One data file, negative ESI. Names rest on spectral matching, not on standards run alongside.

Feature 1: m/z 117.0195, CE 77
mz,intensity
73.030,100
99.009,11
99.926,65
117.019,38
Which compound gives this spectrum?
The ion is C4H5O4-. (p = 1.00). Retention 12.9 min.
Peak assignments: 73.030 C3H5O2- (loss of CO2); 99.009 C4H3O3- (loss of H2O); 117.019 precursor

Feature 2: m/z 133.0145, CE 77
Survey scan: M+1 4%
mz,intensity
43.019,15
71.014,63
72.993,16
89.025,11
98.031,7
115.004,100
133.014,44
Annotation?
[M-H]-, C4H6O5, O=C(O)CC(O)C(=O)O, Malic acid [level 2]. Retention 12.9 min.
Peak assignments: 43.019 C2H3O- (loss of C2H2O4); 71.014 C3H3O2- (loss of CH2O3); 72.993 C2HO3- (loss of C2H4O2); 89.025 C3H5O3- (loss of CO2); 115.004 C4H3O4- (loss of H2O); 133.014 precursor

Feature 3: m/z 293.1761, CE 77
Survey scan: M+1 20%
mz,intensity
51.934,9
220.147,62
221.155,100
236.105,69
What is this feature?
Likely formula C17H26O4 ([M-H]-, ion C17H25O4-). (p = 0.97). Retention 12.9 min.
Peak assignments: 220.147 C14H20O2-•; 221.155 C14H21O2- (loss of C3H4O2); 236.105 C13H16O4-•
Structure candidates for C17H26O4 [M-H]-, most likely first: 0.36 CC(C)(C)C1=CC(O)(CCC(=O)O)C=C(C(C)(C)C)C1=O; 0.04 CCOC(=O)C1=CC(O)(C(C)(C)C)C(=O)C(C(C)(C)C)=C1; 0.04 (3,5-ditert-butyl-4-hydroxyphenyl) 3-hydroxypropanoate, CC(C)(C)c1cc(OC(=O)CCO)cc(C(C)(C)C)c1O; 0.56 something else

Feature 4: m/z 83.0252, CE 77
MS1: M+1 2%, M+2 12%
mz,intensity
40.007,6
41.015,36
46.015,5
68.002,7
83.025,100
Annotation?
Likely formula C3H4N2O ([M-H]-, ion C3H3N2O-). (p = 0.99). Retention 12.9 min.
Peak assignments: 68.002 C2N2O-•; 83.025 precursor
Structure candidates for C3H4N2O [M-H]-, most likely first: 0.43 N-cyanoacetamide, CC(=O)NC#N; 0.57 something else

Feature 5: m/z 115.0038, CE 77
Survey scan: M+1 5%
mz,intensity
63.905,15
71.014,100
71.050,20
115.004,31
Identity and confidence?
Likely formula C4H4O4 ([M-H]-, ion C4H3O4-). (p = 0.98). Retention 12.9 min.
Peak assignments: 71.014 C3H3O2- (loss of CO2); 115.004 precursor
Structure candidates for C4H4O4 [M-H]-, most likely first: 0.39 Fumaric acid, O=C(O)C=CC(=O)O; 0.04 2-methyl-3-oxooxirane-2-carboxylic acid, CC1(C(=O)O)OC1=O; 0.04 3-hydroxy-4-oxobut-2-enoic acid, O=CC(O)=CC(=O)O; 0.53 something else

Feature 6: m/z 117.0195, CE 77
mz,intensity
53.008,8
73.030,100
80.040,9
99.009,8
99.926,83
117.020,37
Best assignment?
The ion is C4H5O4-. (p = 1.00). Retention 12.9 min.
Peak assignments: 73.030 C3H5O2- (loss of CO2); 99.009 C4H3O3- (loss of H2O); 117.020 precursor

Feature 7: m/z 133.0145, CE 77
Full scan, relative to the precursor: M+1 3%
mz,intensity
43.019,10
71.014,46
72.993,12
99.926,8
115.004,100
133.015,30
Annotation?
The ion is C4H5O5-. (p = 1.00). Retention 13.0 min.
Peak assignments: 43.019 C2H3O- (loss of C2H2O4); 71.014 C3H3O2- (loss of CH2O3); 72.993 C2HO3- (loss of C2H4O2); 115.004 C4H3O4- (loss of H2O); 133.015 precursor

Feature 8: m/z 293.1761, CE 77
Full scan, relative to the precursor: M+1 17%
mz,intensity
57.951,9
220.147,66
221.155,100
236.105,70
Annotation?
Likely formula C17H26O4 ([M-H]-, ion C17H25O4-). (p = 0.97). Retention 13.0 min.
Peak assignments: 220.147 C14H20O2-•; 221.155 C14H21O2- (loss of C3H4O2); 236.105 C13H16O4-•
Structure candidates for C17H26O4 [M-H]-, most likely first: 0.36 CC(C)(C)C1=CC(O)(CCC(=O)O)C=C(C(C)(C)C)C1=O; 0.04 CCOC(=O)C1=CC(O)(C(C)(C)C)C(=O)C(C(C)(C)C)=C1; 0.04 (3,5-ditert-butyl-4-hydroxyphenyl) 3-hydroxypropanoate, CC(C)(C)c1cc(OC(=O)CCO)cc(C(C)(C)C)c1O; 0.56 something else

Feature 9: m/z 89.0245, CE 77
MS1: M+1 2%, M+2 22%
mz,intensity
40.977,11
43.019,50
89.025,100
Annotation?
The ion is C3H5O3-. (p = 1.00). Retention 13.0 min.
Peak assignments: 43.019 C2H3O- (loss of CH2O2); 89.025 precursor

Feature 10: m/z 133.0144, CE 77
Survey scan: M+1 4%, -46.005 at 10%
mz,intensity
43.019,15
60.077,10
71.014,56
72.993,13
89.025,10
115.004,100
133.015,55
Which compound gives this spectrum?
[M-H]-, C4H6O5, O=C(O)CC(O)C(=O)O, Malic acid [level 2] Regioisomers cannot be ruled out by MS2. Retention 13.0 min.
Peak assignments: 43.019 C2H3O- (loss of C2H2O4); 71.014 C3H3O2- (loss of CH2O3); 72.993 C2HO3- (loss of C2H4O2); 89.025 C3H5O3- (loss of CO2); 115.004 C4H3O4- (loss of H2O); 133.015 precursor

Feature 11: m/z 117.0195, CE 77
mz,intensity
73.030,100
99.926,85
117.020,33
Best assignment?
The ion is C4H5O4-. (p = 1.00). Retention 13.0 min.
Peak assignments: 73.030 C3H5O2- (loss of CO2); 117.020 precursor

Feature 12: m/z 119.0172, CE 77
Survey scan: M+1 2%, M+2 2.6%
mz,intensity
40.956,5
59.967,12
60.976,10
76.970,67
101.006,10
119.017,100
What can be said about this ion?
Tentative composition C4H7O2S-. (p = 0.51). Retention 13.0 min.
Peak assignments: 60.976 CHOS- (loss of C3H6O); 76.970 CHO2S- (loss of C3H6); 101.006 C4H5OS- (loss of H2O); 119.017 precursor

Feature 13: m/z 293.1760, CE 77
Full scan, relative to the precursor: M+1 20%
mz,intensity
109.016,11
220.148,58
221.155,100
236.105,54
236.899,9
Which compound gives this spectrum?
Unknown. Retention 13.0 min.

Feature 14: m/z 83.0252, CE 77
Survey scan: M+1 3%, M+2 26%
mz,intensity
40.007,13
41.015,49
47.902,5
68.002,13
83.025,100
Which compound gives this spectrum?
Likely formula C3H4N2O ([M-H]-, ion C3H3N2O-). (p = 0.99). Retention 13.1 min.
Peak assignments: 68.002 C2N2O-•; 83.025 precursor
Structure candidates for C3H4N2O [M-H]-, most likely first: 0.43 N-cyanoacetamide, CC(=O)NC#N; 0.57 something else

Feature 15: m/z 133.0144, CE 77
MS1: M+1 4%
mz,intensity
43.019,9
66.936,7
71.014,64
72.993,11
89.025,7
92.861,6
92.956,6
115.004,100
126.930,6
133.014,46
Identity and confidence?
[M-H]-, C4H6O5, O=C(O)CC(O)C(=O)O, Malic acid [level 2] Isomers are not excluded. Retention 13.1 min.
Peak assignments: 43.019 C2H3O- (loss of C2H2O4); 71.014 C3H3O2- (loss of CH2O3); 72.993 C2HO3- (loss of C2H4O2); 89.025 C3H5O3- (loss of CO2); 115.004 C4H3O4- (loss of H2O); 133.014 precursor

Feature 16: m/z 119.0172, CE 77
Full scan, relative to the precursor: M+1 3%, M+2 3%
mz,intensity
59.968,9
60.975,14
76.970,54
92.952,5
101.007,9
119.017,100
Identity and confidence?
Tentative composition C4H7O2S-. (p = 0.51). Retention 13.1 min.
Peak assignments: 60.975 CHOS- (loss of C3H6O); 76.970 CHO2S- (loss of C3H6); 101.007 C4H5OS- (loss of H2O); 119.017 precursor

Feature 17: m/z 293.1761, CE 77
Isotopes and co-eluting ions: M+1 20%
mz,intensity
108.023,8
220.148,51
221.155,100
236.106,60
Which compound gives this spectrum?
Likely formula C17H26O4 ([M-H]-, ion C17H25O4-). (p = 0.97). Retention 13.1 min.
Peak assignments: 220.148 C14H20O2-•; 221.155 C14H21O2- (loss of C3H4O2); 236.106 C13H16O4-•
Structure candidates for C17H26O4 [M-H]-, most likely first: 0.36 CC(C)(C)C1=CC(O)(CCC(=O)O)C=C(C(C)(C)C)C1=O; 0.04 CCOC(=O)C1=CC(O)(C(C)(C)C)C(=O)C(C(C)(C)C)=C1; 0.04 (3,5-ditert-butyl-4-hydroxyphenyl) 3-hydroxypropanoate, CC(C)(C)c1cc(OC(=O)CCO)cc(C(C)(C)C)c1O; 0.56 something else

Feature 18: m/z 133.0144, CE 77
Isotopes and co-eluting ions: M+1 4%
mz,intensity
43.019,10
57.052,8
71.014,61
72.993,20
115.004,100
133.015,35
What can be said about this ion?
The ion is C4H5O5-. (p = 1.00). Retention 13.1 min.
Peak assignments: 43.019 C2H3O- (loss of C2H2O4); 71.014 C3H3O2- (loss of CH2O3); 72.993 C2HO3- (loss of C2H4O2); 115.004 C4H3O4- (loss of H2O); 133.015 precursor

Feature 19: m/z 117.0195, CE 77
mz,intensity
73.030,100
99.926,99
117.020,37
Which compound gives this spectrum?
The ion is C4H5O4-. (p = 1.00). Retention 13.1 min.
Peak assignments: 73.030 C3H5O2- (loss of CO2); 117.020 precursor

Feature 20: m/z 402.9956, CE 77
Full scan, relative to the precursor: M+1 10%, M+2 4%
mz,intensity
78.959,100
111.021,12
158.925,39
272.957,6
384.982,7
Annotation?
Neutral formula C9H14N2O12P2 ([M-H]-); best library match Uridine 5'-diphosphate, SMILES O=c1ccn(C2OC(COP(=O)(O)OP(=O)(O)O)C(O)C2O)c(=O)[nH]1. Retention 13.2 min.
Peak assignments: 78.959 O3P- metaphosphate; 111.021 C4H3N2O2-; 272.957 C5H7O9P2-

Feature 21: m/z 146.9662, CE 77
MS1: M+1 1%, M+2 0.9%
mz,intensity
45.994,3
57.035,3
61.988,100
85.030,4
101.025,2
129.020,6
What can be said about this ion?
No confident match or formula. Retention 13.2 min.

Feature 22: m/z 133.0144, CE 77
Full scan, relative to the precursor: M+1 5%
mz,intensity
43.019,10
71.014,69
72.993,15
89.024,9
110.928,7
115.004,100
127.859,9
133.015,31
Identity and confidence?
Malic acid, C4H6O5, [M-H]-, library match (level 2). SMILES O=C(O)CC(O)C(=O)O. Retention 13.2 min.
Peak assignments: 43.019 C2H3O- (loss of C2H2O4); 71.014 C3H3O2- (loss of CH2O3); 72.993 C2HO3- (loss of C2H4O2); 89.024 C3H5O3- (loss of CO2); 115.004 C4H3O4- (loss of H2O); 133.015 precursor

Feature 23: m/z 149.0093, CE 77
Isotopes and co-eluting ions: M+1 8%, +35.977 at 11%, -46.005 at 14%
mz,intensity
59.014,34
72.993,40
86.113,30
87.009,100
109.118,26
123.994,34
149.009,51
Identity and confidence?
The ion is C4H5O6-. Class: Organooxygen compounds. (p = 1.00). Retention 13.2 min.
Peak assignments: 59.014 C2H3O2- (loss of C2H2O4); 72.993 C2HO3- (loss of C2H4O3); 87.009 C3H3O3- (loss of CH2O3); 149.009 precursor

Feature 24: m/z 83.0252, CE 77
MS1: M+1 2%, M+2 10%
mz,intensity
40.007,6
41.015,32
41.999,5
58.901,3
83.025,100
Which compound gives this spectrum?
Likely formula C3H4N2O ([M-H]-, ion C3H3N2O-). (p = 0.98). Retention 13.2 min.
Peak assignments: 41.999 CNO- (loss of C2H3N); 83.025 precursor
Structure candidates for C3H4N2O [M-H]-, most likely first: 0.32 N-cyanoacetamide, CC(=O)NC#N; 0.68 something else

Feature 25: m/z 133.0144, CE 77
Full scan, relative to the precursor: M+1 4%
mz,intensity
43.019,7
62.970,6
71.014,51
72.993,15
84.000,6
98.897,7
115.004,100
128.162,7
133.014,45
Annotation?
The ion is C4H5O5-. (p = 1.00). Retention 13.3 min.
Peak assignments: 43.019 C2H3O- (loss of C2H2O4); 71.014 C3H3O2- (loss of CH2O3); 72.993 C2HO3- (loss of C2H4O2); 115.004 C4H3O4- (loss of H2O); 133.014 precursor

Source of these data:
Species: Escherichia coli
Instrument: Thermo Orbitrap Exploris 240
Sample: dose: 4x MIC; material: bacterial cell pellet; strain: clinical isolate; time: 0 h
Study: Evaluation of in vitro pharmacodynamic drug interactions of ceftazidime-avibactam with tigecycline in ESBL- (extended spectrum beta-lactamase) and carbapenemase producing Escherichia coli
